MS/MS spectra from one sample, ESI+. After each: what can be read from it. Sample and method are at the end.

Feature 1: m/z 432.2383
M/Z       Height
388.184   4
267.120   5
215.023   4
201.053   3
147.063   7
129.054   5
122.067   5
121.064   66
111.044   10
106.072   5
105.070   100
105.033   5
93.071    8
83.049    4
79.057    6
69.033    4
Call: Ion C24H34NO6+, likely [M+NH4]+ of C24H30O6; structure open. Observed at 319 s.
Peak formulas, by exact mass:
m/z 267.120 C14H19O5+ (loss of C10H15NO)
m/z 129.054 C6H9O3+
m/z 121.064 C8H9O+
m/z 111.044 C6H7O2+
m/z 105.070 C8H9+
m/z 105.033 C7H5O+
m/z 93.071 C7H9+
m/z 83.049 C5H7O+

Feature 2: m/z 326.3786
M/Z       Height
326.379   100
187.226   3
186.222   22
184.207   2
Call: Didecyl-dimethylammonium, CCCCCCCCCC[N+](C)(C)CCCCCCCCCC or a close isomer (C22H48N, [M]+). Class: Organonitrogen compounds. Observed at 471 s.
Peak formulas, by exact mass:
m/z 326.379 C22H48N+ (precursor)
m/z 186.222 C12H28N+ (loss of C10H20)
m/z 184.207 C12H26N+ (loss of C10H22)
Possible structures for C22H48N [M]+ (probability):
Didecyl-dimethylammonium, CCCCCCCCCC[N+](C)(C)CCCCCCCCCC, p=0.96
not listed, p=0.04

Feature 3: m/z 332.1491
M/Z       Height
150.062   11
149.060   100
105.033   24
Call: Best structure, with high confidence: Diethylene glycol dibenzoate, O=C(OCCOCCOC(=O)c1ccccc1)c1ccccc1 (C18H18O5, [M+NH4]+). Class: Benzene and substituted derivatives. Observed at 39 s.
Peak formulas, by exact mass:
m/z 149.060 C9H9O2+ (loss of C9H13NO3)
m/z 105.033 C7H5O+ benzoyl
Possible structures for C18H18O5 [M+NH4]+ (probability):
Diethylene glycol dibenzoate, O=C(OCCOCCOC(=O)c1ccccc1)c1ccccc1, p=0.97
not listed, p=0.03

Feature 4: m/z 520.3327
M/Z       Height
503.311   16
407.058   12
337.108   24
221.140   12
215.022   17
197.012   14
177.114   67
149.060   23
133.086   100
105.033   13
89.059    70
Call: Best structure, with high confidence: undecaethylene glycol, OCCOCCOCCOCCOCCOCCOCCOCCOCCOCCOCCO (C22H46O12, [M+NH4]+). Class: Organooxygen compounds. Observed at 193 s.
Peak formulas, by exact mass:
m/z 503.311 C22H47O12+ (loss of NH3)
m/z 221.140 C10H21O5+
m/z 177.114 C8H17O4+
m/z 149.060 C9H9O2+
m/z 133.086 C6H13O3+
m/z 105.033 C7H5O+
m/z 89.059 C4H9O2+
Possible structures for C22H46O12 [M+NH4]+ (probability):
undecaethylene glycol, OCCOCCOCCOCCOCCOCCOCCOCCOCCOCCOCCO, p=0.92
not listed, p=0.08

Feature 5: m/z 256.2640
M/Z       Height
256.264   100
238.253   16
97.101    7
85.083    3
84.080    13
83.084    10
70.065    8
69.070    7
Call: Ion C16H34NO+, likely [M+H]+ of C16H33NO; structure open. Observed at 525 s.
Peak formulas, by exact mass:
m/z 256.264 C16H34NO+ (precursor)
m/z 238.253 C16H32N+ (loss of H2O)
m/z 97.101 C7H13+ (loss of C9H21NO)
m/z 84.080 C5H10N+ (loss of C11H24O)
m/z 83.084 C6H11+ (loss of C10H23NO)
m/z 70.065 C4H8N+ (loss of C12H26O)
m/z 69.070 C5H9+ (loss of C11H25NO)

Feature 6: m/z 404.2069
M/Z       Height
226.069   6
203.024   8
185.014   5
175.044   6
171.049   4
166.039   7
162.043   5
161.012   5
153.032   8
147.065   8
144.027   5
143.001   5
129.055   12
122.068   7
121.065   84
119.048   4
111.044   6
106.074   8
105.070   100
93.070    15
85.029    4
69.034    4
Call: Ion C22H30NO6+, likely [M+NH4]+ of C22H26O6; structure open. Observed at 322 s.
Peak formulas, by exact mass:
m/z 226.069 C10H12NO5+ (loss of C12H18O)
m/z 147.065 C6H11O4+
m/z 129.055 C6H9O3+
m/z 121.065 C8H9O+
m/z 111.044 C6H7O2+
m/z 105.070 C8H9+
m/z 93.070 C7H9+
m/z 85.029 C4H5O2+
Possible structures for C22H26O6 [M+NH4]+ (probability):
Cc1ccc(C2OC3COC(c4ccc(C)cc4)OC3C(C(O)CO)O2)cc1, p=0.47
Cc1ccc(C2OCC(C(O)C(O)C3COC(c4ccc(C)cc4)O3)O2)cc1, p=0.09
Cc1ccccc1C1OC2COC(c3ccccc3C)OC2C(C(O)CO)O1, p=0.04
Cc1ccc(C2OCC(C3OC(c4ccc(C)cc4)OC3C(O)CO)O2)cc1, p=0.03
not listed, p=0.37

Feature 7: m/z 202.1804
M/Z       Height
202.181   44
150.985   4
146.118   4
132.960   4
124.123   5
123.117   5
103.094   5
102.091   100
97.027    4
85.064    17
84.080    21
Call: Putatively 4-Hydroxy-1-(2-hydroxyethyl)-2,2,6,6-tetramethylpiperidine (C11H23NO2, [M+H]+): CC1(C)CC(O)CC(C)(C)N1CCO. Observed at 15 s.
Peak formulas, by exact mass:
m/z 202.181 C11H24NO2+ (precursor)
m/z 146.118 C7H16NO2+ (loss of C4H8)
m/z 123.117 C9H15+ (loss of C2H9NO2)
m/z 102.091 C5H12NO+ (loss of C6H12O)
m/z 85.064 C5H9O+ (loss of C6H15NO)
m/z 84.080 C5H10N+ tetrahydropyridinium (piperidine type)

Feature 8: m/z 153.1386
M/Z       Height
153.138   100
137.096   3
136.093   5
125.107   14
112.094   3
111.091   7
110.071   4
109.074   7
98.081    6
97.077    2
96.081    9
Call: Composition C9H17N2+; not identified further. Class: Azepanes. Observed at 733 s.
Peak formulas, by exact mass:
m/z 153.138 C9H17N2+ (precursor)
m/z 125.107 C7H13N2+ (loss of C2H4)
m/z 111.091 C6H11N2+ (loss of C3H6)
m/z 109.074 C6H9N2+ (loss of C3H8)
m/z 97.077 C5H9N2+ (loss of C4H8)
m/z 96.081 C6H10N+ (loss of C3H7N)

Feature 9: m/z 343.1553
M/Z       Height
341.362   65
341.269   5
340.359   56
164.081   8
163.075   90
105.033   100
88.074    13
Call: Di(propylene glycol) dibenzoate, CC(COCC(C)OC(=O)c1ccccc1)OC(=O)c1ccccc1 or a close isomer (C20H22O5, [M+H]+). Observed at 570 s.
Peak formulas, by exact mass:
m/z 163.075 C10H11O2+ (loss of C10H12O3)
m/z 105.033 C7H5O+
Possible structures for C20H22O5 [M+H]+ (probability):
Di(propylene glycol) dibenzoate, CC(COCC(C)OC(=O)c1ccccc1)OC(=O)c1ccccc1, p=0.49
2-(2-benzoyloxypropoxy)propyl benzoate, CC(COC(=O)c1ccccc1)OCC(C)OC(=O)c1ccccc1, p=0.14
2-(1-benzoyloxypropan-2-yloxy)propyl benzoate, CC(COC(=O)c1ccccc1)OC(C)COC(=O)c1ccccc1, p=0.07
3-(3-benzoyloxypropoxy)propyl benzoate, O=C(OCCCOCCCOC(=O)c1ccccc1)c1ccccc1, p=0.06
not listed, p=0.24

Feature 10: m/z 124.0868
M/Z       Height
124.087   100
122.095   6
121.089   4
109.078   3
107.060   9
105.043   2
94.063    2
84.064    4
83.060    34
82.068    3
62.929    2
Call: Composition C6H10N3+; not identified further. Class: Diazines. Observed at 732 s.
Peak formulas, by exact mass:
m/z 124.087 C6H10N3+ (precursor)
m/z 107.060 C6H7N2+ (loss of NH3)
m/z 83.060 C4H7N2+ (loss of C2H3N)

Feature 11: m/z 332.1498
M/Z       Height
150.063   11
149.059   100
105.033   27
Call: Best structure, with high confidence: Diethylene glycol dibenzoate, O=C(OCCOCCOC(=O)c1ccccc1)c1ccccc1 (C18H18O5, [M+NH4]+). Class: Benzene and substituted derivatives. Observed at 4 s.
Peak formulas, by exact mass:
m/z 149.059 C9H9O2+ (loss of C9H13NO3)
m/z 105.033 C7H5O+ benzoyl
Possible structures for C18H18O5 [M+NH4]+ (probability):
Diethylene glycol dibenzoate, O=C(OCCOCCOC(=O)c1ccccc1)c1ccccc1, p=0.97
not listed, p=0.03

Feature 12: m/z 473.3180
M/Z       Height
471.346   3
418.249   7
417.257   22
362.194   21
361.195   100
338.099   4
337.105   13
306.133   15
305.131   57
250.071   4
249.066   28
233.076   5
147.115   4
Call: Ion C29H46O3P+, likely [M+H]+ of C29H45O3P; structure open. Observed at 559 s.
Peak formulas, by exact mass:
m/z 417.257 C25H38O3P+ (loss of C4H8)
m/z 361.195 C21H30O3P+ (loss of C8H16)
m/z 305.131 C17H22O3P+ (loss of C12H24)
m/z 249.066 C13H14O3P+
Possible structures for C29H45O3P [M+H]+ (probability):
CC(C)(C)c1ccc(OP(C)(=O)Oc2ccc(C(C)(C)C)cc2C(C)(C)C)c(C(C)(C)C)c1, p=0.25
bis(2,4-ditert-butylphenyl) methyl phosphite, COP(Oc1ccc(C(C)(C)C)cc1C(C)(C)C)Oc1ccc(C(C)(C)C)cc1C(C)(C)C, p=0.14
Cc1cc(C(C)(C)C)c(OP(O)Oc2ccc(C(C)(C)C)cc2C(C)(C)C)c(C(C)(C)C)c1, p=0.11
not listed, p=0.50

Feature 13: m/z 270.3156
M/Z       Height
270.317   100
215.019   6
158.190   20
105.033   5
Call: Composition C18H40N+; not identified further. Class: Organonitrogen compounds. Observed at 383 s.
Peak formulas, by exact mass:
m/z 270.317 C18H40N+ (precursor)
m/z 158.190 C10H24N+ (loss of C8H16)

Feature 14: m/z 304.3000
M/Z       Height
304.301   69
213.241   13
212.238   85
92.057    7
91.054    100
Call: Benzododecinium, CCCCCCCCCCCC[N+](C)(C)Cc1ccccc1 or a close isomer (C21H38N, [M]+). Observed at 396 s.
Peak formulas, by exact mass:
m/z 304.301 C21H38N+ (precursor)
m/z 212.238 C14H30N+ (loss of C7H8)
m/z 91.054 C7H7+
Possible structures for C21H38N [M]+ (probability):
Benzododecinium, CCCCCCCCCCCC[N+](C)(C)Cc1ccccc1, p=0.97
not listed, p=0.03

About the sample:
Instrument: maXis
Run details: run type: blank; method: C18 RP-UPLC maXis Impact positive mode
